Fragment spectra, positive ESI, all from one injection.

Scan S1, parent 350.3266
strong (>30%): 89.0598
medium (5-30%): 85.1013 [C6H13+] 151.0965 [C6H15O4+] 131.1067 [C7H15O2+] 257.2476 [C16H33O2+] 87.0442 [C4H7O2+] 333.3000 [C19H41O4+] 147.1016 [C7H15O3+]
weak (<5%): 97.1012 [C7H13+] 315.2894 107.0703 165.1122 111.1168 133.0859 83.0857
Result: Likely formula C19H40O4 ([M+NH4]+, ion C19H44NO4+). RT 11.1 min.
Candidates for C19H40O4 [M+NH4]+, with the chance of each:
  2-[2-(2-tridecoxyethoxy)ethoxy]ethanol, CCCCCCCCCCCCCOCCOCCOCCO: 46%
  2-[2-[2-(11-methyldodecoxy)ethoxy]ethoxy]ethanol, CC(C)CCCCCCCCCCOCCOCCOCCO: 5%
  CCCCCCCCCCCCOCCCOCCOCCO (in silico): 3%
  something else: 46%

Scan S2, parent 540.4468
strong (>30%): 85.1013 [C6H13+] 89.0598 418.9957 273.2427 [C16H33O3+]
medium (5-30%): 91.0575 141.1638 [C10H21+] 229.2161 [C14H29O2+] 117.0911 [C6H13O2+] 99.1169 [C7H15+] 185.1902 [C12H25O+] 133.0859 175.1331 [C9H19O3+] 83.0857 [C6H11+] 87.0442 [C4H7O2+] 131.1068 [C7H15O2+] 489.0560 223.0637 167.0558 [C5H11O6+] 419.9965 415.0375 87.0805 [C5H11O+] 344.9773
Result: Likely formula C28H58O8 ([M+NH4]+, ion C28H62NO8+). Class: Organooxygen compounds. RT 11.2 min.

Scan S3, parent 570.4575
strong (>30%): 89.0598 [C4H9O2+] 133.0860 [C6H13O3+]
medium (5-30%): 371.2271 [C16H35O9+] 177.1122 [C8H17O4+] 85.1014 [C6H13+] 117.0910 [C6H13O2+] 107.0857 [C8H11+]
weak (<5%): 95.0856 [C7H11+] 283.1757 [C12H27O7+] 109.1015 [C8H13+] 87.0444 [C4H7O2+] 93.0698 [C7H9+] 147.1171 239.1492 151.1118 119.0856 97.1013 327.2015 85.0650 81.0702 177.1261 111.1172
Result: Likely formula C29H60O9 ([M+NH4]+, ion C29H64NO9+). Class: Organooxygen compounds. RT 11.2 min.
Candidates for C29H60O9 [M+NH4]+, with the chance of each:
  CCCCCCCCCCCCCOCCOCCOCCOCCOCCOCCOCCOCCO: 30%
  CC(C)CCCCCCCCCCOCCOCCOCCOCCOCCOCCOCCOCCO: 7%
  something else: 63%

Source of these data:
Source given for the study: environmental samples
MS platform: Q Exactive
Study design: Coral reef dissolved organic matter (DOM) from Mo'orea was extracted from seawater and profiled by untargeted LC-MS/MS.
Setting: coral reef, Mo'orea
Method: Q Exactive LC-MS/MS, PPL extract
Material: seawater DOM (PPL extract)
Dataset: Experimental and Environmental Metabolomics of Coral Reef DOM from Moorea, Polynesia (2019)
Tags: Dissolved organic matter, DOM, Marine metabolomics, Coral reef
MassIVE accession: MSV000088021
